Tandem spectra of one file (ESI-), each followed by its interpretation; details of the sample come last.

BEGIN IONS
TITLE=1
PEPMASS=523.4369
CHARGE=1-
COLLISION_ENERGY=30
78.899 5
112.985 25
171.103 10 C9H15O3-
227.201 100 C14H27O2-
277.218 16 C18H29O2-
281.249 7 C18H33O2-
293.758 5
295.228 82 C18H31O3-
297.799 5
313.239 12 C18H33O4-
END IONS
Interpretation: Tentative composition C32H59O5-. (p = 0.89). It comes off at 9.2 min.

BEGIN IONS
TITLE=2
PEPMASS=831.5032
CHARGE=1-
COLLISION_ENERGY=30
78.959 5 O3P-
152.996 18 C3H6O5P-
223.001 16 C6H8O7P-
241.012 71 C6H10O8P-
255.233 75 C16H31O2-
259.022 5 C6H12O9P-
277.217 64 C18H29O2-
297.038 10 C9H14O9P-
391.225 27 C19H36O6P-
413.211 6
553.278 25 C25H46O11P-
571.288 8 C25H48O12P-
575.262 4 C27H44O11P-
831.503 100 C43H76O13P- precursor
END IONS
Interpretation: Fragments are those of a phosphatidylinositol. Mass fits PI 16:0_18:3, C43H77O13P, as [M-H]-. Double-bond positions are not determined. It comes off at 9.3 min.

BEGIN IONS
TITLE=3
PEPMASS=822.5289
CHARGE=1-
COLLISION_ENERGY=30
168.043 2
224.069 2
275.202 2
277.217 100 C18H29O2-
279.233 3
502.295 3
686.519 4
762.508 4
END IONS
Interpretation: PC 18:3_18:3, C44H76NO8P, [M+HCOO]-; phosphatidylcholine by its class-specific fragments. Chain lengths come from the fragments; sn-positions and double-bond positions are open. It comes off at 9.3 min.

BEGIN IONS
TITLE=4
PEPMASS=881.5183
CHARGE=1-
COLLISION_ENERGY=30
152.996 14 C3H6O5P-
223.002 14 C6H8O7P-
241.012 75 C6H10O8P-
257.228 18 C19H29-
260.771 12
281.248 100 C18H33O2-
297.039 19
301.217 53 C20H29O2-
406.668 15
408.821 12
417.243 36
579.297 27 C27H48O11P-
864.647 13
881.519 81 C47H78O13P- precursor
END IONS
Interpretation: phosphatidylinositol; PI 18:1_20:5; C47H79O13P; [M-H]-. Chain lengths come from the fragments; sn-positions and double-bond positions are open. It comes off at 9.3 min.

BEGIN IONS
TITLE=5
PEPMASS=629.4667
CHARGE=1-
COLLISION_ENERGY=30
78.959 8 O3P-
140.012 63 C2H7NO4P-
149.019 2
281.250 3 C18H33O2-
311.222 10
312.926 3
341.348 3
431.352 10 C28H47O3-
493.336 9
629.467 100 C34H66N2O6P- precursor
END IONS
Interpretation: Likely formula C34H67N2O6P ([M-H]-, ion C34H66N2O6P-). Likely class: Organic phosphoric acids and derivatives. (p = 0.94). It comes off at 9.4 min.

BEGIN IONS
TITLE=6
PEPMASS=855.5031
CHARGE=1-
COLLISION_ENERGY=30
102.957 25
144.136 26
148.817 37
148.823 52
148.828 54
148.836 100
148.841 55
148.847 44
241.012 74 C6H10O8P-
255.233 73 C16H31O2-
261.720 26
301.217 55 C20H29O2-
342.282 27
855.501 83 C45H76O13P- precursor
END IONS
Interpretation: Lipid: PI 16:0_20:5 (C45H77O13P, [M-H]-). Chain lengths come from the fragments; sn-positions and double-bond positions are open. It comes off at 9.4 min.

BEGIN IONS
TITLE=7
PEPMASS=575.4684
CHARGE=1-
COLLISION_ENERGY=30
171.103 7 C9H15O3-
195.139 3
277.217 15 C18H29O2-
279.233 100 C18H31O2-
281.249 3
293.212 2
295.228 70 C18H31O3-
313.238 15 C18H33O4-
575.468 2 C36H63O5- precursor
END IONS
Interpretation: Ion formula C36H63O5-; adduct and structure open. (p = 1.00). It comes off at 9.5 min.

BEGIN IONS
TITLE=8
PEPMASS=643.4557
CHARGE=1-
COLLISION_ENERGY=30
76.079 2
171.103 5 C9H15O3-
195.139 2
277.218 13 C18H29O2-
279.233 100 C18H31O2-
281.249 3
293.212 2
295.228 90 C18H31O3-
313.239 10 C18H33O4-
317.210 4 C18H30NaO3-
406.188 2
542.203 2
575.471 10 C36H63O5- (loss of CHNaO2)
597.450 22 C36H62NaO5- (loss of CH2O2)
END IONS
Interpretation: Ion formula C37H64NaO7-; adduct and structure open. Another ion of the same compound would help confirm this. (p = 0.98). It comes off at 9.5 min.

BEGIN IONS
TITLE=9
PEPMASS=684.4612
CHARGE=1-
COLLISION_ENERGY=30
140.011 2
184.806 2
196.037 2
203.774 2
225.186 11 C14H25O2-
227.202 35 C14H27O2-
277.217 100 C18H29O2-
279.233 4 C18H31O2-
285.849 2
407.430 3
407.462 2
424.246 4
431.382 3
510.404 2
END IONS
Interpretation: Fragments are those of a phosphatidylethanolamine. Mass fits PE 14:0_18:3, C37H68NO8P, as [M-H]-. It comes off at 9.5 min.

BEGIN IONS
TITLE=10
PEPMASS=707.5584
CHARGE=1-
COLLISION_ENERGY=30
127.051 31 C5H7N2O2-
145.061 19 C5H9N2O3-
277.217 26 C18H29O2-
279.233 28 C18H31O2-
283.264 23 C18H35O2-
360.874 6
407.381 7
407.455 7
423.286 45 C23H39N2O5-
425.304 11 C23H41N2O5-
647.503 7 C38H67N2O6- (loss of C3H8O)
657.501 12 C40H67NO6-•
689.547 9 C41H73N2O6- (loss of H2O)
707.558 100 C41H75N2O7- precursor
END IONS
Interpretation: Tentative composition C41H75N2O7-. (p = 0.73). It comes off at 9.5 min.

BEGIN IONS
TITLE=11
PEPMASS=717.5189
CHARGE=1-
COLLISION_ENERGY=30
78.959 3
168.043 23 C4H11NO4P-
649.518 1
657.498 100 C36H70N2O6P- (loss of C2H4O2)
END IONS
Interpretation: Ion formula C38H74N2O8P-; adduct and structure open. (p = 0.97). It comes off at 9.6 min.

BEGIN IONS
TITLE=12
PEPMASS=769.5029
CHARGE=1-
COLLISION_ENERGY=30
152.996 4
171.006 2
279.233 100 C18H31O2-
415.227 1
489.264 2
507.273 2
769.505 6 C42H74O10P- precursor
END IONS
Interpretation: Head-group and chain ions give phosphatidylglycerol (or its isomer BMP): PG 18:2_18:2, C42H75O10P, [M-H]-. It comes off at 9.6 min.

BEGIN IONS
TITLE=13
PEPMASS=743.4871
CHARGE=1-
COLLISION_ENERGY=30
152.996 7 C3H6O5P-
171.006 3
227.033 1
253.217 2
255.233 37 C16H31O2-
277.217 100 C18H29O2-
279.232 6 C18H31O2-
391.225 2
465.263 1
483.272 3
484.571 1
683.512 3
743.489 10 C40H72O10P- precursor
END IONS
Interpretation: PG 16:0_18:3, C40H73O10P, [M-H]-; phosphatidylglycerol (or its isomer BMP) by its class-specific fragments. Chain lengths come from the fragments; sn-positions and double-bond positions are open. It comes off at 9.6 min.

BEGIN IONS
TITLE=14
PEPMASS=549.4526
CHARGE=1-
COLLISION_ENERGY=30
167.107 3
171.103 5 C9H15O3-
249.186 4
253.218 14 C16H29O2-
255.233 100 C16H31O2-
267.196 12 C16H27O3-
269.212 20 C16H29O3-
275.202 16 C18H27O2-
279.233 27 C18H31O2-
281.248 16 C18H33O2-
293.212 57 C18H29O3-
295.228 7 C18H31O3-
311.222 14 C18H31O4-
528.081 3
END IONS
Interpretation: Ion formula C34H61O5-; adduct and structure open. (p = 0.97). It comes off at 9.6 min.

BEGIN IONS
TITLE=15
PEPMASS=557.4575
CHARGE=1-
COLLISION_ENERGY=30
157.001 1
174.993 1
180.074 1
248.804 1
277.218 1 C18H29O2-
278.225 6 C18H30O2-•
279.233 1 C18H31O2-
343.656 1
486.269 1
495.457 5 C35H59O- (loss of CH2O3)
539.448 12 C36H59O3- (loss of H2O)
557.457 100 C36H61O4- precursor
END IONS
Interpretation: Ion formula C36H61O4-; adduct and structure open. (p = 1.00). It comes off at 9.6 min.

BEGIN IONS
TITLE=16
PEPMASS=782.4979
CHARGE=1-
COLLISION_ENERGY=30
78.959 7 O3P-
152.996 30 C3H6O5P-
231.155 2
277.217 11 C18H29O2-
279.233 100 C18H31O2-
280.237 4
281.249 18 C18H33O2-
415.226 22
416.688 2
417.241 6
433.235 9 C21H38O7P-
435.250 4
442.282 2
695.465 8 C39H68O8P- (loss of C3H5NO2)
END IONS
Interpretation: phosphatidylserine; PS 18:2_18:2; C42H74NO10P; [M-H]-. Chain lengths come from the fragments; sn-positions and double-bond positions are open. It comes off at 9.7 min.

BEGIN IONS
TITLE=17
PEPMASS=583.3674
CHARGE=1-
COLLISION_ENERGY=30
79.957 2
80.965 1
174.956 1
215.001 1
367.358 36 C24H47O2-
503.410 1
583.367 100 C32H55O7S- precursor
END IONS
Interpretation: Likely formula C32H56O7S ([M-H]-, ion C32H55O7S-). (p = 0.92). It comes off at 9.7 min.
Candidates for C32H56O7S [M-H]-, with the chance of each: CCCCCCCCCCCCCCCCCCCCCCCC(=O)OCCc1ccc(O)c(OS(=O)(=O)O)c1 (in silico) (11%) | CCCCCCCCCCCCCCCCCCCCCCCC(=O)OCCc1ccc(OS(=O)(=O)O)c(O)c1 (in silico) (3%) | none of these (86%)

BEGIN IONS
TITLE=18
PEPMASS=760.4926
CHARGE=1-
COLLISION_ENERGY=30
140.011 5 C2H7NO4P-
141.170 2
156.898 2
171.144 2
196.038 6 C5H11NO5P-
203.181 5 C15H23-
213.186 3
257.227 18 C19H29-
279.233 100 C18H31O2-
289.032 2
301.217 51 C20H29O2-
406.459 2
476.278 4 C23H43NO7P-
577.231 2
END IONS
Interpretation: Lipid: PE 18:2_20:5 (C43H72NO8P, [M-H]-). Double-bond positions are not determined. It comes off at 9.7 min.

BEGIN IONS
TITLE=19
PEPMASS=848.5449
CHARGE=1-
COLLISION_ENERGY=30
126.063 2
168.043 3
182.131 2
203.181 3
224.069 3
257.228 25 C19H29-
277.217 5 C18H29O2-
279.233 100 C18H31O2-
301.217 73 C20H29O2-
402.047 2
504.310 7 C25H47NO7P-
526.294 2
618.570 2
788.520 4
END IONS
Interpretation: PC 18:2_20:5, C46H78NO8P, [M+HCOO]-; phosphatidylcholine by its class-specific fragments. Double-bond positions are not determined. It comes off at 9.7 min.

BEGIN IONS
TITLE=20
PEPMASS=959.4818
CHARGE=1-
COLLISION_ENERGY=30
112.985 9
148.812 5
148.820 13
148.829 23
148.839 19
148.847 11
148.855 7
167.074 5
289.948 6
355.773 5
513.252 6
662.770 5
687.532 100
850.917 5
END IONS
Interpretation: [M+Cl]- of C45H82O15P2: DLCL 36:4, CCCCCC=CC=CCCCCCCCCC(=O)OCC(O)COP(=O)(O)OCC(O)COP(=O)(O)OCC(O)COC(=O)CCCCCCCCC=CC=CCCCCC, or an isomer much like it. Another ion of the same compound would help confirm this. (p = 0.92). It comes off at 9.7 min.

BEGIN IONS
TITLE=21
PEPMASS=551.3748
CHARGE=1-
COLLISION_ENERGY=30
140.855 4
253.216 5 C16H29O2-
255.233 15 C16H31O2-
285.077 15 C16H13O5-
295.227 8 C18H31O3-
297.244 7 C18H33O3-
551.375 100 C35H51O5- precursor
END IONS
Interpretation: Likely formula C35H52O5 ([M-H]-, ion C35H51O5-). (p = 0.91). It comes off at 9.8 min.

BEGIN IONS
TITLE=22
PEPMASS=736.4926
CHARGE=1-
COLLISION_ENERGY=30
140.012 4
196.038 3
277.218 100 C18H29O2-
279.233 80 C18H31O2-
474.263 2
476.278 3
736.493 1 C41H71NO8P- precursor
END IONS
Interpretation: Head-group and chain ions give phosphatidylethanolamine: PE 18:2_18:3, C41H72NO8P, [M-H]-. Double-bond positions are not determined. It comes off at 9.8 min.

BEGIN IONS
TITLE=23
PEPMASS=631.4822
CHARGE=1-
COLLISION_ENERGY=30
78.959 9 O3P-
140.012 47 C2H7NO4P-
365.220 1
631.482 100 C34H68N2O6P- precursor
END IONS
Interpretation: Lipid PE-Cer 32:1;O2 (C34H69N2O6P, [M-H]-); chains and positions are not fixed. (p = 0.93). It comes off at 9.8 min.

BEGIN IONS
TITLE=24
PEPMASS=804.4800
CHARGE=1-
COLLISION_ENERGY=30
140.012 3
196.038 3
277.217 100 C18H29O2-
279.233 74 C18H31O2-
474.263 2
476.278 4
736.493 7
END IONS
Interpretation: Lipid PE 36:5 (C41H72NO8P, [M-H+HCOONa]-); chains and positions are not fixed. Another ion of the same compound would help confirm this. (p = 0.93). It comes off at 9.8 min.

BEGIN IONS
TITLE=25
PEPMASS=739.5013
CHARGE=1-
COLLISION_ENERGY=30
140.012 4
196.039 4
277.217 77 C18H29O2-
278.220 100
279.222 34
279.233 49 C18H31O2-
280.238 57
281.239 44
282.242 18
357.337 4
406.320 4
611.062 4
739.498 5 C38H73N2NaO8P- precursor
END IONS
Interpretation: Ion formula C38H73N2NaO8P-; adduct and structure open. Another ion of the same compound would help confirm this. (p = 0.95). It comes off at 9.8 min.

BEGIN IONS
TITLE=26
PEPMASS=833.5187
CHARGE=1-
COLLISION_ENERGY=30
78.959 6 O3P-
152.996 18 C3H6O5P-
223.001 19 C6H8O7P-
241.012 56 C6H10O8P-
255.233 76 C16H31O2-
259.022 5 C6H12O9P-
279.233 80 C18H31O2-
297.038 11 C9H14O9P-
391.225 35
415.226 6
553.278 27 C25H46O11P-
571.289 5 C25H48O12P-
577.279 7 C27H46O11P-
833.518 100 C43H78O13P- precursor
END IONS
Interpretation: Lipid: PI 16:0_18:2 (C43H79O13P, [M-H]-). Double-bond positions are not determined. It comes off at 9.9 min.

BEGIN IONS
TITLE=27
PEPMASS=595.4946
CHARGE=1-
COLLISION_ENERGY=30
129.092 3
161.829 2
171.102 5 C9H15O3-
181.123 2
193.123 2
211.134 16 C12H19O3-
255.232 6 C16H31O2-
281.249 9 C18H33O2-
283.264 73 C18H35O2-
293.213 15 C18H29O3-
311.223 100 C18H31O4-
313.239 11 C18H33O4-
329.233 9 C18H33O5-
595.495 12 C36H67O6- precursor
END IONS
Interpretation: Ion formula C36H67O6-; adduct and structure open. (p = 0.99). It comes off at 9.9 min.

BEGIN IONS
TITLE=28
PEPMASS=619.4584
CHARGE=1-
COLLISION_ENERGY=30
107.926 1
171.102 3
193.123 3
211.133 2
249.278 1
255.233 2
275.202 5 C18H27O2-
279.233 100 C18H31O2-
293.212 21 C18H29O3-
311.223 27 C18H31O4-
573.453 8 C36H61O5- (loss of CH2O2)
END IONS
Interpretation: Ion formula C37H63O7-; adduct and structure open. Another ion of the same compound would help confirm this. (p = 0.95). It comes off at 9.9 min.

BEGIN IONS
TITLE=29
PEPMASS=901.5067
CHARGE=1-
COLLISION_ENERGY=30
152.996 7
223.002 5
241.012 23
255.233 24 C16H31O2-
259.292 5
279.232 33 C18H31O2-
391.226 17
409.692 6
539.911 6
553.278 19
568.704 6
638.049 6
662.049 6
833.520 100
END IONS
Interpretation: Ion formula C44H79NaO15P-; adduct and structure open. Likely class: Glycerophospholipids. Another ion of the same compound would help confirm this. (p = 0.98). It comes off at 9.9 min.

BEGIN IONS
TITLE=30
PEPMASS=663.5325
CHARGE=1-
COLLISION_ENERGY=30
109.040 3 C5H5N2O-
127.051 29 C5H7N2O2-
128.035 2 C5H6NO3-
145.062 22 C5H9N2O3-
160.135 1 C8H18NO2-
281.249 17 C18H33O2-
283.265 2 C18H35O2-
337.286 9 C20H37N2O2-
355.296 7 C20H39N2O3-
381.276 10 C21H37N2O4-
458.478 2
571.864 1
645.520 6 C39H69N2O5- (loss of H2O)
663.532 100 C39H71N2O6- precursor
END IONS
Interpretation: Ion formula C39H71N2O6-; adduct and structure open. Likely class: Carboxylic acids and derivatives. (p = 0.96). It comes off at 9.9 min.

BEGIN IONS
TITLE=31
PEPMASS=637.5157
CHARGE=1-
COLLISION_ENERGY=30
80.090 4
127.051 23 C5H7N2O2-
145.062 23 C5H9N2O3-
189.895 4
229.753 4
255.233 11 C16H31O2-
281.249 6 C18H33O2-
327.335 4
337.286 11 C20H37N2O2-
355.297 7 C20H39N2O3-
381.276 6 C21H37N2O4-
566.162 4
637.516 100 C37H69N2O6- precursor
END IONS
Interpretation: Likely formula C37H70N2O6 ([M-H]-, ion C37H69N2O6-). (p = 0.97). It comes off at 9.9 min.
Candidates for C37H70N2O6 [M-H]-, with the chance of each: CCCCCCCCCCCCCCCC(=O)OCCCCCCCCCCCCCCCC(=O)NC(CCC(N)=O)C(=O)O (in silico) (9%) | CCCCCCCCCCCCCCCC(=O)OC(CCCCCCCC)CCCCCCC(=O)NC(CCC(N)=O)C(=O)O (in silico) (9%) | CCCCCCCCCCCCCCCC(=O)OC(CCCCCCCCCCCCC)CC(=O)NC(CCC(N)=O)C(=O)O (in silico) (3%) | none of these (79%)

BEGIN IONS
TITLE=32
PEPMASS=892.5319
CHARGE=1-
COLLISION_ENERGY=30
112.985 100 C2H2NaO4-
277.217 5 C18H29O2-
279.233 5 C18H31O2-
764.526 2
END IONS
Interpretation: Ion formula C46H80NNaO12P-; adduct and structure open. Another ion of the same compound would help confirm this. (p = 0.97). It comes off at 10.0 min.

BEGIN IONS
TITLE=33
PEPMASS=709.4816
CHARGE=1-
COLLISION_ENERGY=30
110.985 2
167.011 2
168.043 1
279.233 100 C18H31O2-
447.251 2
659.512 5
END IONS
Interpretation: Likely formula C40H71O8P ([M-H]-, ion C40H70O8P-). (p = 0.98). It comes off at 10.0 min.
Candidates for C40H71O8P [M-H]-, with the chance of each: CCC=CCC=CCC=CCCCCCCCC(=O)OC(COC(=O)CCCCCCCC=CCCCCCCCC)COP(=O)(O)OC (25%) | CCC=CCC=CCC=CCCCCCCCCCC(=O)OC(COC(=O)CCCCCCCC=CCCCCCC)COP(=O)(O)OC (7%) | CCCCC=CCC=CCCCCCCCC(=O)OCC(COP(=O)(O)OCC)OC(=O)CCCCCCCC=CCC=CCCCCC (6%) | CCCC=CCC=CCCCCCCCC(=O)OCC(COP(=O)(O)OCCC)OC(=O)CCCCCCCC=CCC=CCCCCC (4%) | none of these (58%)

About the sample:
Organism or sample type: Helicoverpa armigera
Mass spectrometer: Thermo Fusion Tribrid Orbitrap
Study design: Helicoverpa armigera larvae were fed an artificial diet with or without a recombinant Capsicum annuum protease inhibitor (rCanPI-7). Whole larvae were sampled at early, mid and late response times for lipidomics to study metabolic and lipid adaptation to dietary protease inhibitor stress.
Method: negative mode
Medium: artificial diet
Time: early response (0.5-6 h)
Treatment: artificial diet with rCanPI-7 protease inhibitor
Material: whole larvae
Data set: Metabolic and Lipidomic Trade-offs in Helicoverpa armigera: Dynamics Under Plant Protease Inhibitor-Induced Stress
